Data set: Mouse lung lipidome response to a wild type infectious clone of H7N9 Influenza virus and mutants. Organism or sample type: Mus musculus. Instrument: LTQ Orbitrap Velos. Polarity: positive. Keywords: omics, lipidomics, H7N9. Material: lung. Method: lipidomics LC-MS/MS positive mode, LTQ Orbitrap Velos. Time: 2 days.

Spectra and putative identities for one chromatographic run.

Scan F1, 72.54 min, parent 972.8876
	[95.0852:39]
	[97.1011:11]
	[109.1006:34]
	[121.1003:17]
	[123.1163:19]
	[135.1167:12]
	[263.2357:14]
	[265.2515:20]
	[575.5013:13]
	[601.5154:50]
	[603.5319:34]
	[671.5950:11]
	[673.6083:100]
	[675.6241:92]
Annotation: [M+NH4]+ of TG 59:3, C62H114O6 (rule-based lipid annotation).
Peak formulas, by exact mass: m/z 675.6241 C44H83O4+; m/z 673.6083 C44H81O4+; m/z 671.5950 C44H79O4+; m/z 603.5319 C39H71O4+; m/z 601.5154 C39H69O4+; m/z 575.5013 C37H67O4+; m/z 265.2515 C18H33O+; m/z 263.2357 C18H31O+; m/z 135.1167 C10H15+; m/z 123.1163 C9H15+; m/z 121.1003 C9H13+; m/z 109.1006 C8H13+; m/z 97.1011 C7H13+; m/z 95.0852 C7H11+

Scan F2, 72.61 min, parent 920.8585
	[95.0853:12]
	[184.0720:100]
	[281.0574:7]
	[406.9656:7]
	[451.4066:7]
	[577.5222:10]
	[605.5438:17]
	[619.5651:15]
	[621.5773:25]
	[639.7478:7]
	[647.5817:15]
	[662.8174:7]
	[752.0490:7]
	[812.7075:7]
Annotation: Level 3: TG 55:1 | C58H110O6 | [M+NH4]+.
Peak formulas, by exact mass: m/z 647.5817 C41H77NO4+•; m/z 621.5773 C40H77O4+; m/z 619.5651 C40H75O4+; m/z 95.0853 C7H11+

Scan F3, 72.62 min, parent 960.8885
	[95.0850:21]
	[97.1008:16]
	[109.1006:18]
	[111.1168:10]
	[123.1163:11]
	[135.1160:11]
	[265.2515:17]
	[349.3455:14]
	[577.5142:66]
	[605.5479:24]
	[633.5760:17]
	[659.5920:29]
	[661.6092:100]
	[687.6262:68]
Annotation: Lipid: TG 58:2 (C61H114O6, [M+NH4]+).
Peak formulas, by exact mass: m/z 687.6262 C45H83O4+; m/z 661.6092 C43H81O4+; m/z 659.5920 C43H79O4+; m/z 633.5760 C41H77O4+; m/z 605.5479 C39H73O4+; m/z 577.5142 C37H69O4+; m/z 349.3455 C24H45O+; m/z 265.2515 C18H33O+; m/z 135.1160 C10H15+; m/z 123.1163 C9H15+; m/z 111.1168 C8H15+; m/z 109.1006 C8H13+; m/z 97.1008 C7H13+; m/z 95.0850 C7H11+

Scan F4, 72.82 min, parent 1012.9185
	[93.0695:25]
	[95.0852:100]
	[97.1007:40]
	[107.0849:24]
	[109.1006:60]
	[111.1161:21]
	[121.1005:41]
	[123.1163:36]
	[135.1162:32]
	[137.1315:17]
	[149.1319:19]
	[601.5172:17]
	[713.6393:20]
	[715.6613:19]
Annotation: Ion formula probably C65H122NO6+.
Peak formulas, by exact mass: m/z 713.6393 C47H85O4+; m/z 601.5172 C39H69O4+; m/z 149.1319 C11H17+; m/z 137.1315 C10H17+; m/z 135.1162 C10H15+; m/z 123.1163 C9H15+; m/z 121.1005 C9H13+; m/z 111.1161 C8H15+; m/z 109.1006 C8H13+; m/z 107.0849 C8H11+; m/z 97.1007 C7H13+; m/z 95.0852 C7H11+; m/z 93.0695 C7H9+

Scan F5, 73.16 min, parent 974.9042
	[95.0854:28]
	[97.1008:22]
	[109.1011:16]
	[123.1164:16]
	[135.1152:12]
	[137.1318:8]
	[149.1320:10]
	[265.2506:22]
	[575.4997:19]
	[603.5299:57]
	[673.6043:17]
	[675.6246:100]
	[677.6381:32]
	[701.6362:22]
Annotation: [M+NH4]+ of TG 59:2, C62H116O6 (rule-based lipid annotation).
Peak formulas, by exact mass: m/z 677.6381 C44H85O4+; m/z 675.6246 C44H83O4+; m/z 603.5299 C39H71O4+; m/z 575.4997 C37H67O4+; m/z 265.2506 C18H33O+; m/z 149.1320 C11H17+; m/z 137.1318 C10H17+; m/z 123.1164 C9H15+; m/z 109.1011 C8H13+; m/z 97.1008 C7H13+; m/z 95.0854 C7H11+

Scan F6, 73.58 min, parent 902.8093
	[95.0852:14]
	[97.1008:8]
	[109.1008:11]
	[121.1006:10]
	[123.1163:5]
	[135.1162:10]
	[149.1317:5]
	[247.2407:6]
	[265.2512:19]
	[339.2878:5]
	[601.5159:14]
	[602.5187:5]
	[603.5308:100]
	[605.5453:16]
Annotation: [M+NH4]+ of TG 54:3, C57H104O6 (rule-based lipid annotation).
Peak formulas, by exact mass: m/z 605.5453 C39H73O4+; m/z 603.5308 C39H71O4+; m/z 601.5159 C39H69O4+; m/z 339.2878 C21H39O3+; m/z 265.2512 C18H33O+; m/z 247.2407 C18H31+; m/z 149.1317 C11H17+; m/z 135.1162 C10H15+; m/z 123.1163 C9H15+; m/z 121.1006 C9H13+; m/z 109.1008 C8H13+; m/z 97.1008 C7H13+; m/z 95.0852 C7H11+

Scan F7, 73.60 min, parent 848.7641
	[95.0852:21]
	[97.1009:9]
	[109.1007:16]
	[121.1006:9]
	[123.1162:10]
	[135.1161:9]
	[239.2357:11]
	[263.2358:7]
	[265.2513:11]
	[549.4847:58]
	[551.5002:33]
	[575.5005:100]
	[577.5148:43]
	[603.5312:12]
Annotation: Lipid: TG 50:2 (C53H98O6, [M+NH4]+). Only the total of carbons and double bonds is known.
Peak formulas, by exact mass: m/z 603.5312 C39H71O4+; m/z 577.5148 C37H69O4+; m/z 575.5005 C37H67O4+; m/z 551.5002 C35H67O4+; m/z 549.4847 C35H65O4+; m/z 265.2513 C18H33O+; m/z 263.2358 C18H31O+; m/z 239.2357 C16H31O+; m/z 135.1161 C10H15+; m/z 123.1162 C9H15+; m/z 121.1006 C9H13+; m/z 109.1007 C8H13+; m/z 97.1009 C7H13+; m/z 95.0852 C7H11+

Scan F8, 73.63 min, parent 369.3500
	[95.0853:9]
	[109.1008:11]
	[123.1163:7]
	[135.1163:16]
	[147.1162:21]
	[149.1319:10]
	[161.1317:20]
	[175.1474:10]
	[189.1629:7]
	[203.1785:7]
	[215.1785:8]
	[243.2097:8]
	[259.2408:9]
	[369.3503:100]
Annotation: Composition C27H45+; not identified further. Class: Steroids and steroid derivatives. Confidence 1.00.
Peak formulas, by exact mass: m/z 369.3503 C27H45+ precursor; m/z 259.2408 C19H31+; m/z 243.2097 C18H27+; m/z 215.1785 C16H23+; m/z 203.1785 C15H23+; m/z 189.1629 C14H21+; m/z 175.1474 C13H19+; m/z 161.1317 C12H17+; m/z 149.1319 C11H17+; m/z 147.1162 C11H15+; m/z 135.1163 C10H15+; m/z 123.1163 C9H15+; m/z 109.1008 C8H13+; m/z 95.0853 C7H11+

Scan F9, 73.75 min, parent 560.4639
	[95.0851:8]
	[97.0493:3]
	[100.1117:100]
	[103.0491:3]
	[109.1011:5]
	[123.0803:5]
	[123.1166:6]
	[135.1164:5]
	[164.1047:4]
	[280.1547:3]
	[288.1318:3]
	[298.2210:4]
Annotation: Composition C35H62NO4+; not identified further. Confidence 0.92.
Peak formulas, by exact mass: m/z 135.1164 C10H15+; m/z 123.1166 C9H15+; m/z 123.0803 C8H11O+; m/z 109.1011 C8H13+; m/z 100.1117 C6H14N+; m/z 95.0851 C7H11+

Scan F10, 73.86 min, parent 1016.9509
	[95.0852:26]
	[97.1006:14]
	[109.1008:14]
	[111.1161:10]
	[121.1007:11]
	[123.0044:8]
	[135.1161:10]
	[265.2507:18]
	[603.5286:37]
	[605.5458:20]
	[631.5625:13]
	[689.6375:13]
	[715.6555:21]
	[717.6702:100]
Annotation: Lipid: TG 62:2 (C65H122O6, [M+NH4]+).
Peak formulas, by exact mass: m/z 717.6702 C47H89O4+; m/z 715.6555 C47H87O4+; m/z 631.5625 C41H75O4+; m/z 605.5458 C39H73O4+; m/z 265.2507 C18H33O+; m/z 135.1161 C10H15+; m/z 121.1007 C9H13+; m/z 111.1161 C8H15+; m/z 109.1008 C8H13+; m/z 97.1006 C7H13+; m/z 95.0852 C7H11+

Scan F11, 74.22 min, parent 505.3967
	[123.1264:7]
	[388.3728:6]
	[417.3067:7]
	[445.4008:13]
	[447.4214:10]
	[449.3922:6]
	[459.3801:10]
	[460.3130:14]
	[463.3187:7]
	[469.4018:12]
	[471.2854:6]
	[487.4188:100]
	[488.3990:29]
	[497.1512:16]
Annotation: No confident match or formula.

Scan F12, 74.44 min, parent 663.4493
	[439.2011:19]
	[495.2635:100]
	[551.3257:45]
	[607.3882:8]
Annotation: [M+H]+ of Tris(2,4-di-tert-butylphenyl)phosphate (C42H63O4P); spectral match. CC(C)(C)c1ccc(OP(=O)(Oc2ccc(C(C)(C)C)cc2C(C)(C)C)Oc2ccc(C(C)(C)C)cc2C(C)(C)C)c(C(C)(C)C)c1. Compound class: Organic phosphoric acids and derivatives.
Peak formulas, by exact mass: m/z 607.3882 C38H56O4P+ (loss of C4H8); m/z 551.3257 C34H48O4P+; m/z 495.2635 C30H40O4P+; m/z 439.2011 C26H32O4P+

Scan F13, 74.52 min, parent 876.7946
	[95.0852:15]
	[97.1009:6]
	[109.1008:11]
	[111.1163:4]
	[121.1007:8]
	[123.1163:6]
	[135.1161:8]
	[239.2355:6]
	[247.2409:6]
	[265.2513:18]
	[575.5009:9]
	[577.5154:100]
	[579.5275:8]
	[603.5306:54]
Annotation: Lipid: TG 52:2 (C55H102O6, [M+NH4]+).
Peak formulas, by exact mass: m/z 603.5306 C39H71O4+; m/z 577.5154 C37H69O4+; m/z 575.5009 C37H67O4+; m/z 265.2513 C18H33O+; m/z 247.2409 C18H31+; m/z 239.2355 C16H31O+; m/z 135.1161 C10H15+; m/z 123.1163 C9H15+; m/z 121.1007 C9H13+; m/z 111.1163 C8H15+; m/z 109.1008 C8H13+; m/z 97.1009 C7H13+; m/z 95.0852 C7H11+

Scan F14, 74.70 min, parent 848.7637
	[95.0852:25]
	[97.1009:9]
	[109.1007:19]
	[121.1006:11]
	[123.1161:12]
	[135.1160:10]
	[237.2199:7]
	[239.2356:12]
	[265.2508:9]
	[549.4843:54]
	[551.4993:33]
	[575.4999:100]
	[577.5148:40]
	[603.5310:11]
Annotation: Level 3: TG 50:2 | C53H98O6 | [M+NH4]+. Only the total of carbons and double bonds is known.
Peak formulas, by exact mass: m/z 603.5310 C39H71O4+; m/z 577.5148 C37H69O4+; m/z 575.4999 C37H67O4+; m/z 551.4993 C35H67O4+; m/z 549.4843 C35H65O4+; m/z 265.2508 C18H33O+; m/z 239.2356 C16H31O+; m/z 237.2199 C16H29O+; m/z 135.1160 C10H15+; m/z 123.1161 C9H15+; m/z 121.1006 C9H13+; m/z 109.1007 C8H13+; m/z 97.1009 C7H13+; m/z 95.0852 C7H11+

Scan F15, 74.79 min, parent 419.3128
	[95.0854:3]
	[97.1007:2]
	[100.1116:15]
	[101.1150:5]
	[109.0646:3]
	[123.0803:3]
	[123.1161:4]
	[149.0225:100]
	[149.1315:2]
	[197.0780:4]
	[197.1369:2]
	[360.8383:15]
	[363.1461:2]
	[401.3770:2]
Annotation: C26H43O4+; most likely C26H42O4 as [M+H]+. No structure assigned. Class: Benzene and substituted derivatives. Confidence 0.96.
Peak formulas, by exact mass: m/z 149.0225 C8H5O3+; m/z 123.1161 C9H15+
Ranked candidates for C26H42O4 [M+H]+: Diisononyl phthalate, CC(C)CCCCCCOC(=O)c1ccccc1C(=O)OCCCCCCC(C)C: 30%; Octyl decyl phthalate, CCCCCCCCCCOC(=O)c1ccccc1C(=O)OCCCCCCCC: 4%; Dinonyl phthalate, CCCCCCCCCOC(=O)c1ccccc1C(=O)OCCCCCCCCC: 3%; something else: 63%

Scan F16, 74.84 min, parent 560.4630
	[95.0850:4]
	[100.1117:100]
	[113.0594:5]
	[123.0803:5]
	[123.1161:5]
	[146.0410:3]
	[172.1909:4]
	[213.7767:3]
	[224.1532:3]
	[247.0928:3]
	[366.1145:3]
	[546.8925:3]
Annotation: Composition C35H62NO4+; not identified further. Confidence 0.92.
Peak formulas, by exact mass: m/z 123.1161 C9H15+; m/z 123.0803 C8H11O+; m/z 113.0594 C6H9O2+; m/z 100.1117 C6H14N+; m/z 95.0850 C7H11+

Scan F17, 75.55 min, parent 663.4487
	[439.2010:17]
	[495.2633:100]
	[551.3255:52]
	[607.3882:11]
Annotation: Putatively Tris(2,4-di-tert-butylphenyl)phosphate (C42H63O4P, [M+H]+): CC(C)(C)c1ccc(OP(=O)(Oc2ccc(C(C)(C)C)cc2C(C)(C)C)Oc2ccc(C(C)(C)C)cc2C(C)(C)C)c(C(C)(C)C)c1. (Organic acids and derivatives > Organic phosphoric acids and derivatives).
Peak formulas, by exact mass: m/z 607.3882 C38H56O4P+ (loss of C4H8); m/z 551.3255 C34H48O4P+; m/z 495.2633 C30H40O4P+; m/z 439.2010 C26H32O4P+

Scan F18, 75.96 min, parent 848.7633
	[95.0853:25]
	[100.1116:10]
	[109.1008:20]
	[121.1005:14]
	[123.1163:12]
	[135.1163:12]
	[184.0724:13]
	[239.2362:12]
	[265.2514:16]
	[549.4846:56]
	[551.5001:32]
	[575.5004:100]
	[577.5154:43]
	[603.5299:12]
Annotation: Composition C53H102NO6+; not identified further. Class: Glycerolipids. Confidence 1.00.
Peak formulas, by exact mass: m/z 603.5299 C39H71O4+; m/z 577.5154 C37H69O4+; m/z 575.5004 C37H67O4+; m/z 551.5001 C35H67O4+; m/z 549.4846 C35H65O4+; m/z 265.2514 C18H33O+; m/z 239.2362 C16H31O+; m/z 184.0724 C9H12O4+•; m/z 135.1163 C10H15+; m/z 123.1163 C9H15+; m/z 121.1005 C9H13+; m/z 109.1008 C8H13+; m/z 95.0853 C7H11+

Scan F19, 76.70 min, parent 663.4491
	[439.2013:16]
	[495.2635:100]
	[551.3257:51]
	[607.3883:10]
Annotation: C42H63O4P, seen as [M+H]+. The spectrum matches Tris(2,4-di-tert-butylphenyl)phosphate, CC(C)(C)c1ccc(OP(=O)(Oc2ccc(C(C)(C)C)cc2C(C)(C)C)Oc2ccc(C(C)(C)C)cc2C(C)(C)C)c(C(C)(C)C)c1 (MSI level 2). (Organic acids and derivatives > Organic phosphoric acids and derivatives).
Peak formulas, by exact mass: m/z 607.3883 C38H56O4P+ (loss of C4H8); m/z 551.3257 C34H48O4P+; m/z 495.2635 C30H40O4P+; m/z 439.2013 C26H32O4P+

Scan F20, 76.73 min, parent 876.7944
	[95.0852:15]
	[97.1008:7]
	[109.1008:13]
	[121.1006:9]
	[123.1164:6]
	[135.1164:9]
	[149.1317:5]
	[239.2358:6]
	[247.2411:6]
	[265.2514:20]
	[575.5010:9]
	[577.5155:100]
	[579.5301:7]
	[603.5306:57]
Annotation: [M+NH4]+ of TG 52:2, C55H102O6 (rule-based lipid annotation).
Peak formulas, by exact mass: m/z 603.5306 C39H71O4+; m/z 579.5301 C37H71O4+; m/z 577.5155 C37H69O4+; m/z 575.5010 C37H67O4+; m/z 265.2514 C18H33O+; m/z 247.2411 C18H31+; m/z 239.2358 C16H31O+; m/z 149.1317 C11H17+; m/z 135.1164 C10H15+; m/z 123.1164 C9H15+; m/z 121.1006 C9H13+; m/z 109.1008 C8H13+; m/z 97.1008 C7H13+; m/z 95.0852 C7H11+
